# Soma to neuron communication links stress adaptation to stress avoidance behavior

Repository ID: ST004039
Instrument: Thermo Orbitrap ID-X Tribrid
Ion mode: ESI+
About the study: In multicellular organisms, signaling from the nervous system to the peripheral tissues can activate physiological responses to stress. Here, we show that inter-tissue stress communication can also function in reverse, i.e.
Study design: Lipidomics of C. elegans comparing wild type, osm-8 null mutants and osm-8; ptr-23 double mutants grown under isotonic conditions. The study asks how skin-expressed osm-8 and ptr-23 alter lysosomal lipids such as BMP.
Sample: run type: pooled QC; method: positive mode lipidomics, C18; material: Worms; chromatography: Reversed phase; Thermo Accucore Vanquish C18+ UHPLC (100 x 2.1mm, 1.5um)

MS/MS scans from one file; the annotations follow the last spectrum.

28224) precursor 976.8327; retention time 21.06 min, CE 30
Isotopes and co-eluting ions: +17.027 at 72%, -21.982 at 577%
**high, above 30% of base peak** 102.1276
**mid, 10-30%** 943.9242, 657.5795 [C43H77O4+], 568.7180, 295.1995, 103.1308
28235) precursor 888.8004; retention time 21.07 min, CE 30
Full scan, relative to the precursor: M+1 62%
**high, above 30% of base peak** 605.5405, 604.5376, 591.5253, 590.5220, 589.5182 [C38H69O4+], 95.0852 [C7H11+]
**mid, 10-30%** 603.5333 [C39H71O4+], 266.2555, 265.2521 [C18H33O+], 135.1167 [C10H15+], 121.1009 [C9H13+], 109.1008 [C8H13+], 97.1009 [C7H13+]
**low, below 10%** 619.5582, 618.5547, 592.5298, 577.5126, 576.5079, 151.1484 [C11H19+], 149.1324 [C11H17+], 136.1200, 123.1165 [C9H15+], 122.1043, 111.1165 [C8H15+], 110.1044, 107.0853 [C8H11+], 96.0887, 93.0696 [C7H9+]
28275) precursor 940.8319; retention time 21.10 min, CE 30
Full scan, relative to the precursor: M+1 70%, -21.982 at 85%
**high, above 30% of base peak** 641.5502 [C42H73O4+], 627.5342 [C41H71O4+], 617.5497 [C40H73O4+], 121.1010 [C9H13+], 109.1009 [C8H13+]
**mid, 10-30%** 655.5649 [C43H75O4+], 643.5639 [C42H75O4+], 642.5571 [C42H74O4+•], 628.5357, 615.5351 [C40H71O4+], 289.2524 [C20H33O+], 265.2520 [C18H33O+], 163.1475 [C12H19+], 149.1323 [C11H17+], 137.1325 [C10H17+], 135.1166 [C10H15+], 123.1168 [C9H15+], 107.0854 [C8H11+]
**low, below 10%** 620.5715, 618.5552, 353.3055, 339.2902, 279.2680 [C19H35O+], 201.1641 [C15H21+], 133.1009 [C10H13+], 131.0853 [C10H11+], 111.1168 [C8H15+], 105.0699 [C8H9+]
28305) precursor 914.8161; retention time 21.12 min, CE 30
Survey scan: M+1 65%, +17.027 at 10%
**high, above 30% of base peak** 617.5500 [C40H73O4+], 615.5344 [C40H71O4+], 601.5188 [C39H69O4+]
**mid, 10-30%** 629.5492 [C41H73O4+], 265.2525 [C18H33O+], 263.2365 [C18H31O+], 149.1324 [C11H17+], 135.1167 [C10H15+], 123.1166 [C9H15+], 121.1009 [C9H13+], 109.1009 [C8H13+], 97.1010 [C7H13+]
**low, below 10%** 618.5513, 616.5370, 602.5206, 591.5356, 589.5181 [C38H69O4+], 587.5059, 339.2903, 279.2672 [C19H35O+], 247.2424 [C18H31+], 245.2264 [C18H29+], 175.1480 [C13H19+], 163.1480 [C12H19+], 151.1479 [C11H19+], 137.1324 [C10H17+], 111.1168 [C8H15+], 107.0853 [C8H11+]
28306) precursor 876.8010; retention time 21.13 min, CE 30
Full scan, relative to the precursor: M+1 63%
**high, above 30% of base peak** 617.5499 [C40H73O4+], 591.5342 [C38H71O4+], 589.5187 [C38H69O4+], 577.5186 [C37H69O4+], 563.5031 [C36H67O4+]
**mid, 10-30%** 603.5345 [C39H71O4+], 265.2525 [C18H33O+], 109.1009 [C8H13+], 97.1010 [C7H13+], 95.0853 [C7H11+]
**low, below 10%** 618.5559, 592.5364, 590.5233, 578.5224, 564.5063, 549.4884, 339.2890, 247.2420, 165.1637, 163.1479, 151.1479, 149.1323 [C11H17+], 137.1324 [C10H17+], 135.1167 [C10H15+], 125.1324, 123.1166 [C9H15+], 121.1009 [C9H13+], 111.1166 [C8H15+]
28307) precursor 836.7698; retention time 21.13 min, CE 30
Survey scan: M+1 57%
**high, above 30% of base peak** 591.5342 [C38H71O4+], 563.5027 [C36H67O4+], 551.5028 [C35H67O4+]
**mid, 10-30%** 577.5182 [C37H69O4+], 564.5066, 549.4865 [C35H65O4+], 535.4722 [C34H63O4+], 523.4713 [C33H63O4+], 239.2365 [C16H31O+], 123.1164 [C9H15+], 109.1009 [C8H13+], 97.1010 [C7H13+], 95.0853 [C7H11+]
**low, below 10%** 592.5354, 552.5079, 537.4891, 536.4772, 313.2734, 251.2365 [C17H31O+], 233.2265 [C17H29+], 211.2051 [C14H27O+], 151.1482, 149.1324, 137.1324 [C10H17+], 135.1167 [C10H15+], 121.1006 [C9H13+], 111.1166 [C8H15+]
28312) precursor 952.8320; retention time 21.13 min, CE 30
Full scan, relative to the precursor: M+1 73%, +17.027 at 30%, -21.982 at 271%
**high, above 30% of base peak** 639.5345 [C42H71O4+], 631.5643 [C41H75O4+]
**mid, 10-30%** 640.5409, 633.5817 [C41H77O4+], 353.3062 [C25H39N+•], 287.2360 [C20H31O+], 279.2675 [C19H35O+], 161.1318 [C12H17+], 135.1169 [C10H15+], 133.1014 [C10H13+], 131.0858 [C10H11+], 123.1166 [C9H15+], 121.1008 [C9H13+], 119.0858 [C9H11+], 111.0436 [C6H7O2+], 109.1011 [C8H13+], 107.0856 [C8H11+], 105.0699 [C8H9+]
**low, below 10%** 639.6683, 632.5609 [C40H74NO4+], 339.2864, 175.1492, 173.1318 [C13H17+], 163.1485 [C12H19+], 149.1325 [C11H17+], 147.1167 [C11H15+], 145.1014 [C11H13+], 111.1171 [C8H15+]
28330) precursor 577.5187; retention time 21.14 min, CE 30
**high, above 30% of base peak** 577.5195 [C37H69O4+ (precursor)]
**mid, 10-30%** 135.1165 [C10H15+], 123.1166 [C9H15+], 121.1005 [C9H13+], 109.1009 [C8H13+], 97.1009 [C7H13+], 95.0854 [C7H11+], 83.0854 [C6H11+], 81.0698 [C6H9+], 71.0856 [C5H11+], 69.0698 [C5H9+]
**low, below 10%** 338.9484, 223.0883, 132.9259, 125.1312 [C9H17+], 111.1163 [C8H15+], 85.9957, 85.1011 [C6H13+], 67.0542 [C5H7+]
28371) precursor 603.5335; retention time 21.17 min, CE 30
**high, above 30% of base peak** 603.5343 [C39H71O4+ (precursor)], 95.0852 [C7H11+], 81.0696 [C6H9+]
**mid, 10-30%** 149.1330 [C11H17+], 135.1171 [C10H15+], 123.1168 [C9H15+], 121.1009 [C9H13+], 111.1167 [C8H15+], 109.1011 [C8H13+], 97.1009 [C7H13+], 83.0855 [C6H11+], 69.0699 [C5H9+], 67.0543 [C5H7+]
**low, below 10%** 531.0188, 151.1487 [C11H19+], 137.1330 [C10H17+], 93.0699 [C7H9+], 67.0589
28378) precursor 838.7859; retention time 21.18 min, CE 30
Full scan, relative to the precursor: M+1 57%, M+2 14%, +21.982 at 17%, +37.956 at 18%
**high, above 30% of base peak** 579.5346 [C37H71O4+], 551.5032 [C35H67O4+]
**mid, 10-30%** 565.5191 [C36H69O4+], 552.5076, 109.1011 [C8H13+], 95.0853 [C7H11+]
**low, below 10%** 580.5361, 564.5079, 537.4851 [C34H65O4+], 523.4698 [C33H63O4+], 253.2523, 151.1483, 137.1322 [C10H17+], 125.1325, 123.1166 [C9H15+], 111.1171 [C8H15+], 97.1010 [C7H13+]
28380) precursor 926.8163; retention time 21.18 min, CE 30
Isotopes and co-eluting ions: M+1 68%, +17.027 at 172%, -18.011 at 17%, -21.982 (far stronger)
**high, above 30% of base peak** 607.5649 [C39H75O4+], 341.3042 [C21H41O3+], 201.1633 [C15H21+], 131.0851 [C10H11+], 109.1013 [C8H13+]
**mid, 10-30%** 631.5676, 625.5193 [C41H69O4+], 613.5261, 607.6792, 605.5505 [C39H73O4+], 603.5328 [C39H71O4+], 285.2216 [C20H29O+], 267.2114, 185.1328 [C14H17+], 173.1331 [C13H17+], 159.1172 [C12H15+], 157.1022, 145.1011 [C11H13+], 135.1173 [C10H15+], 133.1011 [C10H13+], 123.1168 [C9H15+], 121.1008 [C9H13+], 119.0853 [C9H11+], 111.1167 [C8H15+], 107.0858 [C8H11+], 105.0698 [C8H9+], 97.1009 [C7H13+]
**low, below 10%** 117.0701 [C9H9+]
28443) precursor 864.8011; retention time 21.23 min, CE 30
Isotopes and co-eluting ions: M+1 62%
**high, above 30% of base peak** 605.5500 [C39H73O4+], 577.5187 [C37H69O4+], 565.5189 [C36H69O4+], 551.5032 [C35H67O4+]
**mid, 10-30%** 591.5341 [C38H71O4+], 579.5343 [C37H71O4+], 563.5034 [C36H67O4+], 123.1166 [C9H15+], 111.1166 [C8H15+], 109.1009 [C8H13+], 97.1010 [C7H13+], 95.0853 [C7H11+]
**low, below 10%** 606.5551, 593.5471, 592.5364, 578.5222, 566.5229, 564.5062, 549.4867, 327.2877, 265.2523 [C18H33O+], 165.1633, 151.1481 [C11H19+], 149.1325, 137.1320 [C10H17+], 135.1167 [C10H15+], 125.1324, 121.1008 [C9H13+]
28449) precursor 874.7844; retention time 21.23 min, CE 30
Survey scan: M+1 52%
**high, above 30% of base peak** 589.5187 [C38H69O4+], 575.5033 [C37H67O4+]
**mid, 10-30%** 135.1170 [C10H15+], 123.1172 [C9H15+], 121.1008 [C9H13+], 109.1009 [C8H13+], 97.1011 [C7H13+], 95.0854 [C7H11+]
**low, below 10%** 711.0532, 710.9028, 317.1043, 263.3130, 233.2256 [C17H29+], 149.1327 [C11H17+], 111.1169 [C8H15+], 93.0698 [C7H9+]
28512) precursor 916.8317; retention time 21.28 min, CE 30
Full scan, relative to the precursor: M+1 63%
**high, above 30% of base peak** 617.5499 [C40H73O4+], 603.5345 [C39H71O4+]
**mid, 10-30%** 265.2524 [C18H33O+], 109.1009 [C8H13+]
**low, below 10%** 631.5657 [C41H75O4+], 618.5540, 604.5375, 589.5183 [C38H69O4+], 339.2880, 279.2673, 247.2415, 165.1629, 163.1479, 149.1323 [C11H17+], 135.1167 [C10H15+], 123.1166 [C9H15+], 121.1008 [C9H13+], 111.1166 [C8H15+], 97.1009 [C7H13+]
28513) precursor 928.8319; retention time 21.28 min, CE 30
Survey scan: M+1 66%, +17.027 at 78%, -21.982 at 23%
**high, above 30% of base peak** 631.5656 [C41H75O4+], 615.5340 [C40H71O4+]
**mid, 10-30%** 643.5648 [C42H75O4+], 616.5361, 121.1009 [C9H13+], 109.1009 [C8H13+]
**low, below 10%** 633.5802 [C41H77O4+], 632.5686, 605.5505, 603.5346 [C39H71O4+], 353.3046 [C22H41O3+], 279.2679 [C19H35O+], 263.2373 [C18H31O+], 261.2562 [C19H33+], 245.2254, 175.1482, 163.1476 [C12H19+], 161.1322, 151.1476, 149.1322 [C11H17+], 147.1166, 137.1320 [C10H17+], 135.1167 [C10H15+], 133.1011, 123.1166 [C9H15+], 111.1166 [C8H15+], 107.0852 [C8H11+], 97.1010 [C7H13+]
28526) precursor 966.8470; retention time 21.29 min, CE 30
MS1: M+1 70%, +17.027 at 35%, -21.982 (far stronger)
**high, above 30% of base peak** 647.5978 [C42H79O4+], 201.1635 [C15H21+], 131.0852 [C10H11+]
**mid, 10-30%** 648.5989, 637.5160 [C42H69O4+], 609.4864 [C40H65O4+], 397.3695 [C28H47N+•], 369.3357 [C23H45O3+], 353.3059, 325.2733 [C20H37O3+], 285.2218, 267.2122, 173.1326 [C13H17+], 171.1169 [C13H15+], 161.1325 [C12H17+], 159.1167 [C12H15+], 147.1170 [C11H15+], 145.1012 [C11H13+], 135.1174 [C10H15+], 129.0701 [C10H9+], 121.1013 [C9H13+], 119.0854 [C9H11+], 117.0698 [C9H9+], 109.1010 [C8H13+], 107.0854 [C8H11+], 105.0698 [C8H9+]
**low, below 10%** 185.1327 [C14H17+], 157.1007 [C12H13+]
28548) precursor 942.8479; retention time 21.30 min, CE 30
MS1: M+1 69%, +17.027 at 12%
**high, above 30% of base peak** 643.5659 [C42H75O4+], 629.5501 [C41H73O4+], 617.5504 [C40H73O4+]
**mid, 10-30%** 645.5815 [C42H77O4+], 631.5670, 619.5649 [C40H75O4+], 615.5338 [C40H71O4+], 149.1319 [C11H17+], 135.1167 [C10H15+], 123.1166 [C9H15+], 121.1009 [C9H13+], 109.1010 [C8H13+]
**low, below 10%** 657.5829, 647.5977 [C42H79O4+], 644.5679, 641.5510, 630.5535, 601.5185 [C39H69O4+], 353.3044 [C22H41O3+], 291.2674 [C20H35O+], 279.2682 [C19H35O+], 265.2514 [C18H33O+], 263.2366 [C18H31O+], 177.1638 [C13H21+], 163.1476 [C12H19+], 137.1321 [C10H17+], 111.1164 [C8H15+], 107.0854 [C8H11+]
28550) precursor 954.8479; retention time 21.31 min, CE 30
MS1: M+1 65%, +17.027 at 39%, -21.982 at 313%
**high, above 30% of base peak** 641.5494 [C42H73O4+], 631.5651 [C41H75O4+]
**mid, 10-30%** 635.5989 [C44H77NO+•], 633.5820 [C41H77O4+], 289.2538, 135.1167 [C10H15+], 121.1010 [C9H13+], 109.1008 [C8H13+], 107.0856 [C8H11+]
**low, below 10%** 642.5520, 611.5013 [C40H67O4+], 353.3052 [C22H41O3+], 279.2676 [C19H35O+], 201.1641 [C15H21+], 187.1480 [C14H19+], 163.1483 [C12H19+], 161.1329 [C12H17+], 149.1328 [C11H17+], 147.1170 [C11H15+], 145.1013 [C11H13+], 137.1317 [C10H17+], 133.1012 [C10H13+], 131.0857 [C10H11+], 123.1167 [C9H15+], 119.0853 [C9H11+], 117.0698 [C9H9+], 111.1174 [C8H15+], 105.0698 [C8H9+]
28562) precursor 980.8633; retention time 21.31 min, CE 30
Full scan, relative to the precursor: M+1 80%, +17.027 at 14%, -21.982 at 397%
**high, above 30% of base peak** 661.6111 [C43H81O4+], 201.1641 [C15H21+], 111.0441 [C6H7O2+], 109.1012 [C8H13+]
**mid, 10-30%** 681.5845, 679.5840 [C42H79O6+], 662.6183, 623.5034 [C41H67O4+], 397.3686 [C28H47N+•], 339.2899, 285.2209 [C20H29O+], 267.2107 [C20H27+], 265.2531, 185.1330 [C14H17+], 159.1173 [C12H15+], 149.1317 [C11H17+], 145.1012 [C11H13+], 135.1171 [C10H15+], 133.1009 [C10H13+], 131.0855 [C10H11+], 129.0697 [C10H9+], 123.1169 [C9H15+], 121.1014 [C9H13+], 119.0856 [C9H11+], 117.0703 [C9H9+], 105.0699 [C8H9+]
**low, below 10%** 173.1325 [C13H17+], 169.1024
28655) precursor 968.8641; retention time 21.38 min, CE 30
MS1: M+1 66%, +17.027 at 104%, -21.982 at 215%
**high, above 30% of base peak** 683.6042, 655.5682, 649.6114 [C42H81O4+], 647.5980, 611.5075, 397.3690 [C28H47N+•], 287.2389, 121.1011 [C9H13+], 119.0854 [C9H11+], 117.0701 [C9H9+], 109.1015 [C8H13+]
**mid, 10-30%** 684.6011, 684.4009, 639.5346 [C42H71O4+], 327.2896 [C20H39O3+], 323.3315, 201.1644, 185.1334, 175.1476 [C13H19+], 161.1328 [C12H17+], 149.1328 [C11H17+], 147.1179, 137.1328 [C10H17+], 135.1174 [C10H15+], 133.1015 [C10H13+], 131.0851 [C10H11+], 123.1178, 105.0698 [C8H9+]
28684) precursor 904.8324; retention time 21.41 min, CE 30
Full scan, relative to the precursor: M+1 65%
**high, above 30% of base peak** 619.5657 [C40H75O4+], 603.5344 [C39H71O4+], 591.5343 [C38H71O4+]
**mid, 10-30%** 631.5659 [C41H75O4+], 617.5491 [C40H73O4+], 605.5503 [C39H73O4+], 575.5029 [C37H67O4+], 135.1168 [C10H15+], 123.1166 [C9H15+], 121.1009 [C9H13+], 109.1010 [C8H13+], 97.1009 [C7H13+], 95.0853 [C7H11+]
**low, below 10%** 620.5677, 604.5372, 592.5383, 589.5197 [C38H69O4+], 279.2680 [C19H35O+], 267.2674, 265.2516, 261.2581, 251.2368 [C17H31O+], 233.2261, 151.1475 [C11H19+], 149.1324 [C11H17+], 137.1324 [C10H17+], 111.1166 [C8H15+], 107.0854
28685) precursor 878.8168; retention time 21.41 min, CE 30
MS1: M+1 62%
**high, above 30% of base peak** 605.5502 [C39H73O4+], 593.5502 [C38H73O4+], 591.5345 [C38H71O4+], 579.5347 [C37H71O4+], 577.5187 [C37H69O4+], 565.5187 [C36H69O4+], 109.1009 [C8H13+], 95.0853 [C7H11+]
**mid, 10-30%** 619.5656 [C40H75O4+], 592.5391, 578.5219, 563.5040, 549.4890, 137.1323 [C10H17+], 135.1165 [C10H15+], 123.1166 [C9H15+], 111.1165 [C8H15+], 97.1010 [C7H13+]
**low, below 10%** 633.5812 [C41H77O4+], 606.5544, 594.5546, 535.4736, 267.2684 [C18H35O+], 239.2371 [C16H31O+], 233.2265 [C17H29+], 151.1478 [C11H19+], 149.1324 [C11H17+], 121.1009 [C9H13+]

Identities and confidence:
28224 (976.8327): Ion formula C63H110NO6+; adduct and structure open.
28235 (888.8004): Lipid: TG 53:3 (C56H102O6, [M+NH4]+). Sum composition; the individual chains are not resolved.
28275 (940.8319): [M+NH4]+ of TG 57:5, C60H106O6 (rule-based lipid annotation).
28305 (914.8161): [M+NH4]+ of TG 55:4, C58H104O6 (rule-based lipid annotation). Only the total of carbons and double bonds is known.
28306 (876.8010): [M+NH4]+ of TG 52:2, C55H102O6 (rule-based lipid annotation).
28307 (836.7698): Level 3: TG 49:1 | C52H98O6 | [M+NH4]+.
28312 (952.8320): Likely formula C61H106O6 ([M+NH4]+, ion C61H110NO6+). Confidence 1.00.
28330 (577.5187): Ion formula C37H69O4+; adduct and structure open. Likely class: Glycerolipids. Confidence 1.00.
28371 (603.5335): Ion formula C39H71O4+; adduct and structure open. Confidence 1.00.
28378 (838.7859): Level 3: TG 49:0 | C52H100O6 | [M+NH4]+.
28380 (926.8163): Likely formula C59H104O6 ([M+NH4]+, ion C59H108NO6+). Likely class: Glycerolipids.
28443 (864.8011): Level 3: TG 51:1 | C54H102O6 | [M+NH4]+. Only the total of carbons and double bonds is known.
28449 (874.7844): [M+NH4]+ of TG 52:3, C55H100O6 (rule-based lipid annotation).
28512 (916.8317): triacylglycerol; TG 55:3; C58H106O6; [M+NH4]+. Sum composition; the individual chains are not resolved.
28513 (928.8319): Level 3: TG 56:4 | C59H106O6 | [M+NH4]+.
28526 (966.8470): Likely formula C62H108O6 ([M+NH4]+, ion C62H112NO6+). Confidence 1.00.
28548 (942.8479): triacylglycerol; TG 57:4; C60H108O6; [M+NH4]+. Only the total of carbons and double bonds is known.
28550 (954.8479): Likely formula C61H108O6 ([M+NH4]+, ion C61H112NO6+). Likely class: Glycerolipids. Confidence 0.98.
28562 (980.8633): Ion formula C63H114NO6+; adduct and structure open. Confidence 0.99.
28655 (968.8641): Ion formula C62H114NO6+; adduct and structure open. Confidence 0.99.
28684 (904.8324): Level 3: TG 54:2 | C57H106O6 | [M+NH4]+.
28685 (878.8168): triacylglycerol; TG 52:1; C55H104O6; [M+NH4]+.
